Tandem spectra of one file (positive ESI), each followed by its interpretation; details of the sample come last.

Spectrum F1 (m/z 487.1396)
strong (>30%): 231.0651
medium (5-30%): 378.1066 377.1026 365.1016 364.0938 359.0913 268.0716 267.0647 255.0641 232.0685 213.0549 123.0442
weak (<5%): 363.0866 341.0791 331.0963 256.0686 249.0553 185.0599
Likely formula C28H22O8 ([M+H]+, ion C28H23O8+). RT = 134 s.
Fragment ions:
  123.0442 C7H7O2+
  185.0599 C12H9O2+
  213.0549 C13H9O3+
  231.0651 C13H11O4+
  255.0641 C15H11O4+
  267.0647 C16H11O4+
  331.0963 C21H15O4+
  359.0913 C22H15O5+
  365.1016 C21H17O6+
  377.1026 C22H17O6+

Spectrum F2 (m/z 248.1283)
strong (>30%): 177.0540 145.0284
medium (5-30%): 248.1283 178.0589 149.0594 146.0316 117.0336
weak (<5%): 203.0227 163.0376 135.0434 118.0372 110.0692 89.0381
Composition C14H18NO3+; not identified further. Class: Cinnamic acids and derivatives. RT = 108 s.
Fragment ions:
  117.0336 C8H5O+
  145.0284 C9H5O2+
  149.0594 C9H9O2+ (loss of C5H9NO)
  177.0540 C10H9O3+ (loss of C4H9N)
  248.1283 precursor

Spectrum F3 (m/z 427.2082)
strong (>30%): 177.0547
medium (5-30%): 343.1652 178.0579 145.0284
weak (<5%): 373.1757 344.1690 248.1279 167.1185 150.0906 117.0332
Likely formula C20H30N2O8 ([M+H]+, ion C20H31N2O8+). Class: Cinnamic acids and derivatives. RT = 103 s.
Fragment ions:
  145.0284 C9H5O2+
  177.0547 C10H9O3+
  248.1279 C14H18NO3+
  343.1652 C19H23N2O4+ (loss of CH8O4)
Possible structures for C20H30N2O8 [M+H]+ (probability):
  0.21 COc1cc(C=CC(=O)NCCCCNCC(=O)C(O)C(O)C(O)CO)ccc1O (in silico)
  0.79 none of these

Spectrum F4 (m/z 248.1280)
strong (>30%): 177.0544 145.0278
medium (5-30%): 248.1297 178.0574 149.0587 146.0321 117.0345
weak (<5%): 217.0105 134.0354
Composition C14H18NO3+; not identified further. Class: Cinnamic acids and derivatives. RT = 106 s.
Fragment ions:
  145.0278 C9H5O2+
  149.0587 C9H9O2+ (loss of C5H9NO)
  177.0544 C10H9O3+ (loss of C4H9N)
  248.1297 precursor

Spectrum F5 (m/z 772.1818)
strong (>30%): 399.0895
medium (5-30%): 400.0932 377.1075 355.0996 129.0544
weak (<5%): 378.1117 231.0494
No annotation. RT = 157 s

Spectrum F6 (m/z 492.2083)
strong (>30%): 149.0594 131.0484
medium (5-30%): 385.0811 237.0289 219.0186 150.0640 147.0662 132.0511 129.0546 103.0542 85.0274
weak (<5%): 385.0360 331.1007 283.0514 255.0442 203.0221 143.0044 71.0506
Likely formula C21H30O12 ([M+NH4]+, ion C21H34NO12+). RT = 116 s.
Fragment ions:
  85.0274 C4H5O2+
  103.0542 C8H7+
  129.0546 C6H9O3+
  131.0484 C9H7O+
  149.0594 C9H9O2+

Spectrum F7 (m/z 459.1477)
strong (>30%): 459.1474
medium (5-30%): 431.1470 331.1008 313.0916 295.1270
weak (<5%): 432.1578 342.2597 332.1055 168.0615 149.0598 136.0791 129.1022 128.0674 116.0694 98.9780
Unassigned. RT = 133 s

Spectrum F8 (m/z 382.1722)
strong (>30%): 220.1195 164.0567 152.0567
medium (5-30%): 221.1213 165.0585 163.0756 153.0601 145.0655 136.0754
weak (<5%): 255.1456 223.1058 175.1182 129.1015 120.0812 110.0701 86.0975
Likely formula C16H23N5O6 ([M+H]+, ion C16H24N5O6+). RT = 199 s.
Fragment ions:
  120.0812 C8H10N+
  136.0754 C8H10NO+
  145.0655 C10H9O+
  152.0567 C5H6N5O+
  163.0756 C10H11O2+
  164.0567 C6H6N5O+
  220.1195 C10H14N5O+

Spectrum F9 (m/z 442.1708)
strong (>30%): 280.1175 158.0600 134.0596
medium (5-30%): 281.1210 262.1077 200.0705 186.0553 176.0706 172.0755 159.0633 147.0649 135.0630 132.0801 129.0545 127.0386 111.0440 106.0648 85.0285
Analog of amygdalin (N#CC(OC1OC(COC2OC(CO)C(O)C(O)C2O)C(O)C(O)C1O)c1ccccc1); mass difference -15.9949, -O. 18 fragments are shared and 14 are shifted. Formula C20H27NO10, [M+H]+. Reads as one oxygen fewer (a deoxy form). Treat the relationship as a lead only. RT = 197 s.
Fragment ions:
  85.0285 C4H5O2+
  106.0648 C7H8N+
  111.0440 C6H7O2+
  127.0386 C6H7O3+
  129.0545 C6H9O3+
  134.0596 C8H8NO+
  147.0649 C6H11O4+
  158.0600 C10H8NO+
  172.0755 C11H10NO+
  176.0706 C10H10NO2+
  186.0553 C11H8NO2+
  200.0705 C12H10NO2+
  262.1077 C14H16NO4+
  280.1175 C14H18NO5+

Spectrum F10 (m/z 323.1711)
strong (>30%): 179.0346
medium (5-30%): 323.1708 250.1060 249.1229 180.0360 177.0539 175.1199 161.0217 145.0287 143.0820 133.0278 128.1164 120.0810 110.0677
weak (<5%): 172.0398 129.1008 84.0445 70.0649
No annotation. RT = 86 s

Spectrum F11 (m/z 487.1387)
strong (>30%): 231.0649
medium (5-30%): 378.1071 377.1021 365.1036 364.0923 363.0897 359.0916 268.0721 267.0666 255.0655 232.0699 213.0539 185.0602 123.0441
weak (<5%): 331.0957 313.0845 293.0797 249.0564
Likely formula C28H22O8 ([M+H]+, ion C28H23O8+). RT = 127 s.
Fragment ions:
  123.0441 C7H7O2+
  185.0602 C12H9O2+
  213.0539 C13H9O3+
  231.0649 C13H11O4+
  255.0655 C15H11O4+
  359.0916 C22H15O5+
  377.1021 C22H17O6+

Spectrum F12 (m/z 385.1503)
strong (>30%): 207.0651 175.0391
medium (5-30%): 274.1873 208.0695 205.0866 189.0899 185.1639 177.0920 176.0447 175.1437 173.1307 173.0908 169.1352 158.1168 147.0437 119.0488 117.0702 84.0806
Unassigned. RT = 92 s

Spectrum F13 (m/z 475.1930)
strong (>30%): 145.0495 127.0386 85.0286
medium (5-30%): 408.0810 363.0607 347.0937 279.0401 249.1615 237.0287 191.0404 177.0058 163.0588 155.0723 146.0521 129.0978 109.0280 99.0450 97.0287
[M+NH4]+ of C20H27NO11: amygdalin, N#CC(OC1OC(COC2OC(CO)C(O)C(O)C2O)C(O)C(O)C1O)c1ccccc1, or an isomer much like it. Class: Organooxygen compounds. RT = 144 s.
Fragment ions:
  85.0286 C4H5O2+
  97.0287 C5H5O2+
  109.0280 C6H5O2+
  127.0386 C6H7O3+
  145.0495 C6H9O4+
  155.0723 C11H9N+•
Possible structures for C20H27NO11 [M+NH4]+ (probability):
  0.45 amygdalin, N#CC(OC1OC(COC2OC(CO)C(O)C(O)C2O)C(O)C(O)C1O)c1ccccc1
  0.04 Eucalyptosin A, N#CC(OC1OC(CO)C(O)C(O)C1OC1OC(CO)C(O)C(O)C1O)c1ccccc1
  0.04 N#CC(OC1OC(CO)C(OC2OC(CO)C(O)C(O)C2O)C(O)C1O)c1ccccc1
  0.47 none of these

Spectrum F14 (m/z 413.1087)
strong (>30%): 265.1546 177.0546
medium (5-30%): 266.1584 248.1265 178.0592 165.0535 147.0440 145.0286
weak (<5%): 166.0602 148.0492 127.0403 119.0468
No confident match or formula. RT = 114 s

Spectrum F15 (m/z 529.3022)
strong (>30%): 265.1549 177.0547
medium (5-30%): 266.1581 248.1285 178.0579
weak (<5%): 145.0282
Composition C28H41N4O6+; not identified further. RT = 106 s.
Fragment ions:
  177.0547 C10H9O3+
  248.1285 C14H18NO3+
  265.1549 C14H21N2O3+

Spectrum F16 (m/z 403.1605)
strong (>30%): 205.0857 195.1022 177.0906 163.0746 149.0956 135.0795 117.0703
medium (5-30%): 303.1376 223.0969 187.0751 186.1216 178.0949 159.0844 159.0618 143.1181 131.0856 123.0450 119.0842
Composition C18H27O10+; not identified further. RT = 90 s.
Fragment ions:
  117.0703 C9H9+
  131.0856 C10H11+
  135.0795 C9H11O+
  149.0956 C10H13O+
  163.0746 C10H11O2+
  177.0906 C11H13O2+
  187.0751 C12H11O2+
  195.1022 C11H15O3+
  205.0857 C12H13O3+
  223.0969 C12H15O4+

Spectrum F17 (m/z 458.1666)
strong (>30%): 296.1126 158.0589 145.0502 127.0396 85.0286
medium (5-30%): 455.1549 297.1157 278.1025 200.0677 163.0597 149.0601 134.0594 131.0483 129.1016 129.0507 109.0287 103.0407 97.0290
[M+H]+ of C20H27NO11: amygdalin, N#CC(OC1OC(COC2OC(CO)C(O)C(O)C2O)C(O)C(O)C1O)c1ccccc1, or an isomer much like it. Class: Organooxygen compounds. RT = 146 s.
Fragment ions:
  85.0286 C4H5O2+
  97.0290 C5H5O2+
  109.0287 C6H5O2+
  127.0396 C6H7O3+
  131.0483 C9H7O+
  134.0594 C8H8NO+
  145.0502 C6H9O4+
  149.0601 C9H9O2+
  158.0589 C10H8NO+
  163.0597 C6H11O5+
  278.1025 C14H16NO5+
  296.1126 C14H18NO6+
Possible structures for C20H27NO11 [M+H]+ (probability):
  0.21 amygdalin, N#CC(OC1OC(COC2OC(CO)C(O)C(O)C2O)C(O)C(O)C1O)c1ccccc1
  0.79 none of these

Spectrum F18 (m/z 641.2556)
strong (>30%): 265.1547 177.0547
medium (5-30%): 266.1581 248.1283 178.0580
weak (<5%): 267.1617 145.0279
No annotation. RT = 106 s

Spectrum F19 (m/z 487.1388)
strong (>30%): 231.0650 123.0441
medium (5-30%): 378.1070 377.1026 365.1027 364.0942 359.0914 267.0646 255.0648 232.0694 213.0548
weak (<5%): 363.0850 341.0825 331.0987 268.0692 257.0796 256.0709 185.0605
Likely formula C28H22O8 ([M+H]+, ion C28H23O8+). RT = 132 s.
Fragment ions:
  123.0441 C7H7O2+
  213.0548 C13H9O3+
  231.0650 C13H11O4+
  255.0648 C15H11O4+
  267.0646 C16H11O4+
  359.0914 C22H15O5+
  377.1026 C22H17O6+

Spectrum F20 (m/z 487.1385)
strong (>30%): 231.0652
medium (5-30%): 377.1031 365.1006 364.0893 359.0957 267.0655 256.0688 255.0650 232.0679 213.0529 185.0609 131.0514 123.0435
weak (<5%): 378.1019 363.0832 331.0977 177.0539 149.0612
Likely formula C28H22O8 ([M+H]+, ion C28H23O8+). RT = 125 s.
Fragment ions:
  123.0435 C7H7O2+
  177.0539 C10H9O3+
  231.0652 C13H11O4+
  255.0650 C15H11O4+
  267.0655 C16H11O4+
  365.1006 C21H17O6+

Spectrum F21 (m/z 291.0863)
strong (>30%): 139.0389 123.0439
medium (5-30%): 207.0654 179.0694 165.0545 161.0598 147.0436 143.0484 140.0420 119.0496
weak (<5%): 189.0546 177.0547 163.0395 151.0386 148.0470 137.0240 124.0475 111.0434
C15H14O6, seen as [M+H]+. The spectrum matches epicatechin, Oc1cc(O)c2c(c1)OC(c1ccc(O)c(O)c1)C(O)C2 (MSI level 2). The isomer 3`,4,4`,5,7-Pentahydroxyflavan (Oc1cc(O)c2c(c1)OC(c1ccc(O)c(O)c1)CC2O) fits about as well. RT = 184 s.
Fragment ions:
  111.0434 C6H7O2+
  119.0496 C8H7O+
  123.0439 C7H7O2+
  137.0240 C7H5O3+
  139.0389 C7H7O3+
  143.0484 C10H7O+
  147.0436 C9H7O2+
  151.0386 C8H7O3+
  161.0598 C10H9O2+
  163.0395 C9H7O3+
  165.0545 C9H9O3+
  177.0547 C10H9O3+
  179.0694 C10H11O3+
  189.0546 C11H9O3+
  207.0654 C11H11O4+ (loss of C4H4O2)

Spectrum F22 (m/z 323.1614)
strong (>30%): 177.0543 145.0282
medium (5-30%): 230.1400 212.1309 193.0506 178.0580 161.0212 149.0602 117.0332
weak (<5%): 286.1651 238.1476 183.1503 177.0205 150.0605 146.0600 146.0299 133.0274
Likely formula C16H22N2O5 ([M+H]+, ion C16H23N2O5+). Class: Cinnamic acids and derivatives. RT = 162 s.
Fragment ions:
  117.0332 C8H5O+
  145.0282 C9H5O2+
  149.0602 C9H9O2+
  177.0543 C10H9O3+
Possible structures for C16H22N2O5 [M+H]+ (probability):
  0.12 Feruloyl lysine, COc1cc(C=CC(=O)NCCCCC(N)C(=O)O)ccc1O (in silico)
  0.03 COc1cc(C=CC(=O)NC(CCCCN)C(=O)O)ccc1O (in silico)
  0.85 none of these

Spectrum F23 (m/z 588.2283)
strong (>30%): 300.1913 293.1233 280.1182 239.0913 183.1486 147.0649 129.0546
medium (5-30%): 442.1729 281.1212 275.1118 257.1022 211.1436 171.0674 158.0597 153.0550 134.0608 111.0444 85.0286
Likely formula C26H37NO14 ([M+H]+, ion C26H38NO14+). RT = 203 s.
Fragment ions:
  85.0286 C4H5O2+
  111.0444 C6H7O2+
  129.0546 C6H9O3+
  134.0608 C8H8NO+
  147.0649 C6H11O4+
  153.0550 C8H9O3+
  158.0597 C10H8NO+
  171.0674 C11H9NO+•
  239.0913 C12H15O5+
  257.1022 C12H17O6+
  275.1118 C12H19O7+
  280.1182 C14H18NO5+
  293.1233 C12H21O8+

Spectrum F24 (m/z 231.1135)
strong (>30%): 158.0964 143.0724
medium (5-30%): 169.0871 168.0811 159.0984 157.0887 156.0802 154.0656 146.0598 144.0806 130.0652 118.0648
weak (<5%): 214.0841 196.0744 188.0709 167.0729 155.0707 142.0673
C13H14N2O2, seen as [M+H]+. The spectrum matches Tetrahydroharman-3-carboxylic acid, CC1NC(C(=O)O)Cc2c1[nH]c1ccccc21 (MSI level 2). Compound class: Alkaloids and derivatives / Harmala alkaloids. RT = 109 s.
Fragment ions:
  118.0648 C8H8N+
  130.0652 C9H8N+ indolylmethyl (quinolinium)
  143.0724 C10H9N+•
  144.0806 C10H10N+ (loss of C3H5NO2)
  146.0598 C9H8NO+ (loss of C4H7NO)
  154.0656 C11H8N+ (loss of C2H7NO2)
  156.0802 C11H10N+ (loss of C2H5NO2)
  158.0964 C11H12N+ (loss of C2H3NO2)
  168.0811 C12H10N+ (loss of CH5NO2)
  188.0709 C11H10NO2+ (loss of C2H5N)

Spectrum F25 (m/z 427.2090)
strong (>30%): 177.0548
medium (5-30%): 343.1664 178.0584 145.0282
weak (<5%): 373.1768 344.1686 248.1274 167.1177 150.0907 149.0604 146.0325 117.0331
Likely formula C20H30N2O8 ([M+H]+, ion C20H31N2O8+). Class: Cinnamic acids and derivatives. RT = 134 s.
Fragment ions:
  145.0282 C9H5O2+
  167.1177 C9H15N2O+
  177.0548 C10H9O3+
  248.1274 C14H18NO3+
Possible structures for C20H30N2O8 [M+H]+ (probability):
  0.21 COc1cc(C=CC(=O)NCCCCNCC(=O)C(O)C(O)C(O)CO)ccc1O (in silico)
  0.79 none of these

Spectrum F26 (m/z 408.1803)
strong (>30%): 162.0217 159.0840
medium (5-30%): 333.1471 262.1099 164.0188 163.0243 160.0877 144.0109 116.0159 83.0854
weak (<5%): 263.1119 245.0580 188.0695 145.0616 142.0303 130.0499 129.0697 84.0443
Likely formula C16H29N3O7S ([M+H]+, ion C16H30N3O7S+). Class: Carboxylic acids and derivatives. RT = 168 s.
Fragment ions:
  83.0854 C6H11+
  116.0159 C4H6NOS+
  130.0499 C5H8NO3+
  144.0109 C5H6NO2S+
  159.0840 C8H15OS+
  162.0217 C5H8NO3S+
  164.0188 C4H6NO6+
  262.1099 C11H20NO4S+
  333.1471 C14H25N2O5S+ (loss of C2H5NO2)
Possible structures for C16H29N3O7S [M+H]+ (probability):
  0.30 CCCC(CCO)SCC(NC(=O)CCC(N)C(=O)O)C(=O)NCC(=O)O
  0.70 none of these

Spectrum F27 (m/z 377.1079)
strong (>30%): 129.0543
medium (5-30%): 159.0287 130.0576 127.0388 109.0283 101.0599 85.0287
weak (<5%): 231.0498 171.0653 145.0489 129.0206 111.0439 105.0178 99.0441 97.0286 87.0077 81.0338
Composition C15H21O11+; not identified further. RT = 161 s.
Fragment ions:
  81.0338 C5H5O+
  85.0287 C4H5O2+
  87.0077 C3H3O3+
  97.0286 C5H5O2+
  101.0599 C5H9O2+
  109.0283 C6H5O2+
  127.0388 C6H7O3+
  129.0543 C6H9O3+
  145.0489 C6H9O4+
  159.0287 C6H7O5+

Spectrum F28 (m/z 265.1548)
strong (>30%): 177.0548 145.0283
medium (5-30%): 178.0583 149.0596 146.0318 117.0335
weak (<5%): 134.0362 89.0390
Putatively Feruloylputrescine (C14H20N2O3, [M+H]+): O(C)c1cc(C=CC(=O)NCCCCN)ccc1O. Class: Phenylpropanoids and polyketides > Cinnamic acids and derivatives. RT = 103 s.
Fragment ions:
  89.0390 C7H5+
  117.0335 C8H5O+
  145.0283 C9H5O2+
  149.0596 C9H9O2+ (*C=Cc1ccc(O)c(OC)c1)
  177.0548 C10H9O3+ feruloyl acylium

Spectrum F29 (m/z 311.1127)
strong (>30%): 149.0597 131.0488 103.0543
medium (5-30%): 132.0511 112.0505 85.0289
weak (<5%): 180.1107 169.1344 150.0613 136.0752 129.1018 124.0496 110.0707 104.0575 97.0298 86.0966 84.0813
Likely formula C15H18O7 ([M+H]+, ion C15H19O7+). RT = 85 s.
Fragment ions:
  85.0289 C4H5O2+
  103.0543 C8H7+
  131.0488 C9H7O+
  149.0597 C9H9O2+
Possible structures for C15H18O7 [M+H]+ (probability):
  0.13 1-O-trans-cinnamoyl-beta-D-glucopyranose, O=C(C=Cc1ccccc1)OC1OC(CO)C(O)C(O)C1O
  0.05 t-Cinnamoyl glucose, O=C(C=Cc1ccccc1)OCC1OC(O)C(O)C(O)C1O
  0.82 none of these

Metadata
Source given for the study: food metagenome
Mass spectrometer: maXis
Run details: method: dilution 1x; material: Frederick (purple) passion fruit
Data set: GFOP - subsets - Qemistree
Tags: food, global foodomics
